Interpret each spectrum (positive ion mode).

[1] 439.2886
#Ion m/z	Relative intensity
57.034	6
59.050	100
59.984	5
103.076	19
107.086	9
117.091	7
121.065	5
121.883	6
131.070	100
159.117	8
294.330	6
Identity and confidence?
Ion C21H43O9+, likely [M+H]+ of C21H42O9; structure open. Likely class: Organooxygen compounds. Retention time: 4.3 min.
Possible structures for C21H42O9 [M+H]+ (probability): CC(O)COC(C)COC(C)COC(C)COC(C)COC(C)COC(C)C(=O)O (in silico) 0.17; CC(O)COC(C)COC(C)COC(C)COC(C)COC(C)COCCC(=O)O 0.08; something else 0.75
Peaks: m/z 159.117 C12H15+; m/z 131.070 C6H11O3+; m/z 121.065 C8H9O+; m/z 117.091 C6H13O2+; m/z 107.086 C8H11+; m/z 103.076 C5H11O2+; m/z 59.050 C3H7O+; m/z 57.034 C3H5O+

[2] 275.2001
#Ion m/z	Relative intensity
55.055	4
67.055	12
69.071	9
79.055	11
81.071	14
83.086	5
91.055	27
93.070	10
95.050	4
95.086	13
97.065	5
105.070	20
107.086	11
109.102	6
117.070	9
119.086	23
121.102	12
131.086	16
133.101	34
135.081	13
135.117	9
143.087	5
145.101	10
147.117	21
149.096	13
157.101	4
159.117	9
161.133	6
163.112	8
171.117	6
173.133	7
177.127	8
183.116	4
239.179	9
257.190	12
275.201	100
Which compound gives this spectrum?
Ion formula C18H27O2+; adduct and structure open. Likely class: Fatty Acyls. Retention time: 4.3 min.
Peaks: m/z 275.201 precursor; m/z 257.190 C18H25O+ (H2O lost); m/z 239.179 C18H23+ (2 H2O lost); m/z 177.127 C12H17O+ (C6H10O lost); m/z 173.133 C13H17+; m/z 171.117 C13H15+; m/z 163.112 C11H15O+; m/z 161.133 C12H17+; m/z 159.117 C12H15+; m/z 157.101 C12H13+; m/z 149.096 C10H13O+; m/z 147.117 C11H15+; m/z 145.101 C11H13+; m/z 143.087 C11H11+; m/z 135.117 C10H15+; m/z 135.081 C9H11O+; m/z 133.101 C10H13+; m/z 131.086 C10H11+; m/z 121.102 C9H13+; m/z 119.086 C9H11+; m/z 117.070 C9H9+; m/z 109.102 C8H13+; m/z 107.086 C8H11+; m/z 105.070 C8H9+; m/z 97.065 C6H9O+; m/z 95.086 C7H11+; m/z 95.050 C6H7O+; m/z 93.070 C7H9+; m/z 91.055 C7H7+; m/z 83.086 C6H11+; m/z 81.071 C6H9+; m/z 79.055 C6H7+; m/z 69.071 C5H9+; m/z 67.055 C5H7+; m/z 55.055 C4H7+

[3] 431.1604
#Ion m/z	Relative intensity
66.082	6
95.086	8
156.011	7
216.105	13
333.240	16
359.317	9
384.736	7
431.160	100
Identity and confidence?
Unknown. Retention time: 4.3 min.

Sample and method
Species: Rattus norvegicus
Instrument: Q Exactive
Treatment: control diet
Strain: Sprague Dawley
Extract: methanol-water methanol-water (1:1)
Material: feces
Latitude and longitude as deposited: 42.06 N, 87.67 W
Time: time point 1
Method: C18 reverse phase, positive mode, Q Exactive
Title: ONR Primary - Stool and Plasma
Keywords: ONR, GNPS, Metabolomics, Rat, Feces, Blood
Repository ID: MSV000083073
